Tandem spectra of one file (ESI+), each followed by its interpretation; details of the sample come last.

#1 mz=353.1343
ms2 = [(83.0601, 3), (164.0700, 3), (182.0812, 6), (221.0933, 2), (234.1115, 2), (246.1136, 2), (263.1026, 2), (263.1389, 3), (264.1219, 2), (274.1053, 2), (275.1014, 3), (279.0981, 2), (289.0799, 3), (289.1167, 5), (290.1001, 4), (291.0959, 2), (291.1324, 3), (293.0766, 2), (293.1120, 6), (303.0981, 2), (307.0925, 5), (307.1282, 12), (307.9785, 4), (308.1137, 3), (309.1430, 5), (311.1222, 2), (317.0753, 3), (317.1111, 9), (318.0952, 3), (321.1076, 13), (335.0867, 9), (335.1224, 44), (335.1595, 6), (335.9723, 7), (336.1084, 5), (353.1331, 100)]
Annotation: Level 4: C16H20N2O7 | [M+H]+. tR 1.8 min.
Peak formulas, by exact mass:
- 353.1331 = precursor
- 335.1224 = C16H19N2O6+ (loss of H2O)
- 321.1076 = C15H17N2O6+ (loss of CH4O)
- 318.0952 = C16H16NO6+ (loss of H2O + NH3)
- 317.1111 = C16H17N2O5+ (loss of 2 H2O)
- 311.1222 = C14H19N2O6+ (loss of C2H2O)
- 309.1430 = C15H21N2O5+ (loss of CO2)
- 307.1282 = C15H19N2O5+ (loss of CH2O2)
- 293.1120 = C14H17N2O5+ (loss of C2H4O2)
- 293.0766 = C13H13N2O6+ (loss of C3H8O)
- 291.1324 = C15H19N2O4+ (loss of CH2O3)
- 291.0959 = C14H15N2O5+ (loss of C2H6O2)
- 290.1001 = C15H16NO5+ (loss of CH5NO2)
- 289.1167 = C15H17N2O4+ (loss of CH2O2 + H2O)
- 289.0799 = C14H13N2O5+ (loss of C2H8O2)
- 275.1014 = C14H15N2O4+ (loss of C2H6O3)
- 274.1053 = C15H16NO4+ (loss of CH5NO3)
- 264.1219 = C14H18NO4+ (loss of C2H3NO3)
- 263.1389 = C14H19N2O3+ (loss of C2H2O4)
- 263.1026 = C13H15N2O4+ (loss of C3H6O3)
- 182.0812 = C9H12NO3+
- 164.0700 = C9H10NO2+
- 83.0601 = C4H7N2+

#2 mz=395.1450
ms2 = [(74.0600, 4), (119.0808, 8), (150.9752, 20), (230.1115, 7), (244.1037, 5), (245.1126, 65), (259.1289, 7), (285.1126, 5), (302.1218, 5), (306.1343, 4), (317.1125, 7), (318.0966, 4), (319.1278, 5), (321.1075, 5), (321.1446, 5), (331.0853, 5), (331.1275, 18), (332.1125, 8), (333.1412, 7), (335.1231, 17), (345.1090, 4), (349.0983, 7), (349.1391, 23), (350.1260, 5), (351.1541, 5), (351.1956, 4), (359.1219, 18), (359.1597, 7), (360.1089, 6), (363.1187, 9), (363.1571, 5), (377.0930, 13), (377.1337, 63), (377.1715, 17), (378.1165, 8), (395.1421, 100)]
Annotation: Ion formula probably C18H23N2O8+. Confidence 0.84. tR 2.5 min.
Peak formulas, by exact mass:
- 395.1421 = precursor
- 378.1165 = C18H20NO8+ (loss of NH3)
- 377.1337 = C18H21N2O7+ (loss of H2O)
- 363.1187 = C17H19N2O7+ (loss of CH4O)
- 359.1219 = C18H19N2O6+ (loss of 2 H2O)
- 351.1541 = C17H23N2O6+ (loss of CO2)
- 349.1391 = C17H21N2O6+ (loss of CH2O2)
- 335.1231 = C16H19N2O6+ (loss of C2H4O2)
- 332.1125 = C17H18NO6+ (loss of CH5NO2)
- 331.1275 = C17H19N2O5+ (loss of CH2O2 + H2O)
- 321.1075 = C15H17N2O6+ (loss of C3H6O2)
- 319.1278 = C16H19N2O5+ (loss of C2H4O3)
- 318.0966 = C16H16NO6+ (loss of C2H7NO2)
- 317.1125 = C16H17N2O5+ (loss of C2H6O3)
- 302.1218 = C13H20NO7+ (loss of C5H3NO)
- 245.1126 = C10H17N2O5+
- 119.0808 = C4H11N2O2+
- 74.0600 = C3H8NO+

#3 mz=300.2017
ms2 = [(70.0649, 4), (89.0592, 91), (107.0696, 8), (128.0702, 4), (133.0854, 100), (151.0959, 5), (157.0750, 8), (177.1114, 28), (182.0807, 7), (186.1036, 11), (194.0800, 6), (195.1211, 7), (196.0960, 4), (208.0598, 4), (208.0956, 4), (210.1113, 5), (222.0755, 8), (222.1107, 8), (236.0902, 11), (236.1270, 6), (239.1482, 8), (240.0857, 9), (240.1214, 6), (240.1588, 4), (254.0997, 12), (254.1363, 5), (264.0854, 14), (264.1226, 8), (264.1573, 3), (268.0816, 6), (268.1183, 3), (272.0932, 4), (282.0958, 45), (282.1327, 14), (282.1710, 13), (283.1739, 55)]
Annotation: The ion is C12H30NO7+. This ion alone may not settle the call. Confidence 0.92. tR 2.6 min.
Peak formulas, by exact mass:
- 283.1739 = C12H27O7+ (loss of NH3)
- 239.1482 = C10H23O6+ (loss of C2H7NO)
- 195.1211 = C8H19O5+
- 151.0959 = C6H15O4+
- 133.0854 = C6H13O3+
- 107.0696 = C4H11O3+
- 89.0592 = C4H9O2+

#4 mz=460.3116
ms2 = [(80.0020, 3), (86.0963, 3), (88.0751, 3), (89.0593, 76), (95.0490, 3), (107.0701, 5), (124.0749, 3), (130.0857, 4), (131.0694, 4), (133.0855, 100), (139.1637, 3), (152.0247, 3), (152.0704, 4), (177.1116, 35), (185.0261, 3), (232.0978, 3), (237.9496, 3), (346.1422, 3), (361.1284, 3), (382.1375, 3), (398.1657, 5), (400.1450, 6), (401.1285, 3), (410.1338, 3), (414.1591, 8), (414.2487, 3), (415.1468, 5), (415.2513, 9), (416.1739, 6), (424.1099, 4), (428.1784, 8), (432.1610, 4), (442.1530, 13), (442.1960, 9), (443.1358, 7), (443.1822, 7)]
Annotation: C20H46NO10+; most likely C20H42O10 as [M+NH4]+. No structure assigned. Confidence 0.91. tR 3.5 min.
Candidates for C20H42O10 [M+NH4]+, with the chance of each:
- OCCOCCOCCOCCOCCCCOCCOCCOCCOCCO: 48%
- PEG-10EO, CCOCCOCCOCCOCCOCCOCCOCCOCCOCCO: 8%
- something else: 44%
Peak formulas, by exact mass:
- 415.2513 = C18H39O10+ (loss of C2H7N)
- 177.1116 = C8H17O4+
- 133.0855 = C6H13O3+
- 131.0694 = C6H11O3+
- 107.0701 = C4H11O3+
- 89.0593 = C4H9O2+

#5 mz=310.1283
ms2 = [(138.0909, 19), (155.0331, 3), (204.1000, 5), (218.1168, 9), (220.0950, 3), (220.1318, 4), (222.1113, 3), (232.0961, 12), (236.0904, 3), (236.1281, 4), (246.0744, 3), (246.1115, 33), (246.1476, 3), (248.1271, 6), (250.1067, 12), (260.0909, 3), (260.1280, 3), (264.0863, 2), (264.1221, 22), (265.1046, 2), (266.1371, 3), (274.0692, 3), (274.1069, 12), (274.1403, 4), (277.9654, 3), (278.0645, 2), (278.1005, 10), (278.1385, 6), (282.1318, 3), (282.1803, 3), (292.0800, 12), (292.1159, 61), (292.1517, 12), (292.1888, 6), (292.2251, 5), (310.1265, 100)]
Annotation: The ion is C15H20NO6+. Confidence 1.00. tR 3.6 min.
Peak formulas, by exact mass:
- 310.1265 = precursor
- 292.1159 = C15H18NO5+ (loss of H2O)
- 282.1318 = C14H20NO5+ (loss of CO)
- 278.1005 = C14H16NO5+ (loss of CH4O)
- 274.1069 = C15H16NO4+ (loss of 2 H2O)
- 266.1371 = C14H20NO4+ (loss of CO2)
- 264.1221 = C14H18NO4+ (loss of CH2O2)
- 260.0909 = C14H14NO4+ (loss of CH6O2)
- 250.1067 = C13H16NO4+ (loss of C2H4O2)
- 248.1271 = C14H18NO3+ (loss of CH2O3)
- 246.1115 = C14H16NO3+ (loss of CH2O2 + H2O)
- 246.0744 = C13H12NO4+ (loss of C2H8O2)
- 236.1281 = C13H18NO3+ (loss of C2H2O3)
- 236.0904 = C12H14NO4+ (loss of C3H6O2)
- 232.0961 = C13H14NO3+ (loss of C2H6O3)
- 222.1113 = C12H16NO3+ (loss of C3H4O3)
- 220.1318 = C13H18NO2+ (loss of C2H2O4)
- 220.0950 = C12H14NO3+ (loss of C3H6O3)
- 218.1168 = C13H16NO2+ (loss of C2H4O4)
- 155.0331 = C7H7O4+
- 138.0909 = C8H12NO+

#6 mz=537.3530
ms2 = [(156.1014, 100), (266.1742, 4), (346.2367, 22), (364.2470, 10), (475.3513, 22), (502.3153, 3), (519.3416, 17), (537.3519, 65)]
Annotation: Ion formula probably C29H49N2O7+. Confidence 0.85. tR 4.4 min.
Peak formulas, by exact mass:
- 537.3519 = precursor
- 519.3416 = C29H47N2O6+ (loss of H2O)
- 475.3513 = C28H47N2O4+ (loss of CH2O3)
- 364.2470 = C21H34NO4+
- 346.2367 = C21H32NO3+
- 266.1742 = C15H24NO3+
- 156.1014 = C8H14NO2+

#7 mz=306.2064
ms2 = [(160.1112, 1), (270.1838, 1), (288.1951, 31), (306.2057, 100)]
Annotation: C18H28NO3+; most likely C18H27NO3 as [M+H]+. No structure assigned. Confidence 0.89. tR 4.8 min.
Candidates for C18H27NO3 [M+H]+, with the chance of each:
- Preubetain E, CN1C(CCCCCC(=O)O)CC(O)C1Cc1ccccc1: 10%
- CCCCCC(O)C=CCNC(Cc1ccccc1)C(=O)O: 3%
- CC(CCC(=O)O)C1CCC2C3CCC(=O)NC3=CCC12C: 3%
- something else: 84%
Peak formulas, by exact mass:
- 306.2057 = precursor
- 288.1951 = C18H26NO2+ (loss of H2O)

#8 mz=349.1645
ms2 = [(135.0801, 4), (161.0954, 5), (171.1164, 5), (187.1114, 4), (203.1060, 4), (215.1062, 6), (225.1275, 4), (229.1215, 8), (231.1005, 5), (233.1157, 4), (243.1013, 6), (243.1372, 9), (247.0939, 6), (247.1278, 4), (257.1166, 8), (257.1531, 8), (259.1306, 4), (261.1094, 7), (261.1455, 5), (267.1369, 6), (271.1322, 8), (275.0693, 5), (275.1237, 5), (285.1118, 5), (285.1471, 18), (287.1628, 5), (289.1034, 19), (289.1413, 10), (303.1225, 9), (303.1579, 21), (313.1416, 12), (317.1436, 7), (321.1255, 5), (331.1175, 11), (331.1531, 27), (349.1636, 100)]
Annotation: The ion is C19H25O6+. Confidence 1.00. tR 5.1 min.
Peak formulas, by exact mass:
- 349.1636 = precursor
- 331.1531 = C19H23O5+ (loss of H2O)
- 313.1416 = C19H21O4+ (loss of 2 H2O)
- 303.1579 = C18H23O4+ (loss of CH2O2)
- 303.1225 = C17H19O5+ (loss of C2H6O)
- 289.1413 = C17H21O4+ (loss of C2H4O2)
- 287.1628 = C18H23O3+ (loss of CH2O3)
- 285.1471 = C18H21O3+ (loss of CH2O2 + H2O)
- 285.1118 = C17H17O4+ (loss of C2H8O2)
- 271.1322 = C17H19O3+ (loss of C2H6O3)
- 267.1369 = C18H19O2+ (loss of CH6O4)
- 257.1531 = C17H21O2+ (loss of C2H4O4)
- 257.1166 = C16H17O3+ (loss of C3H8O3)
- 243.1372 = C16H19O2+
- 243.1013 = C15H15O3+
- 233.1157 = C14H17O3+
- 231.1005 = C14H15O3+
- 229.1215 = C15H17O2+
- 215.1062 = C14H15O2+
- 203.1060 = C13H15O2+
- 187.1114 = C13H15O+
- 171.1164 = C13H15+
- 161.0954 = C11H13O+
- 135.0801 = C9H11O+

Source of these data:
Source given for the study: environmental samples
Acquired on: LTQ Orbitrap Elite
Sample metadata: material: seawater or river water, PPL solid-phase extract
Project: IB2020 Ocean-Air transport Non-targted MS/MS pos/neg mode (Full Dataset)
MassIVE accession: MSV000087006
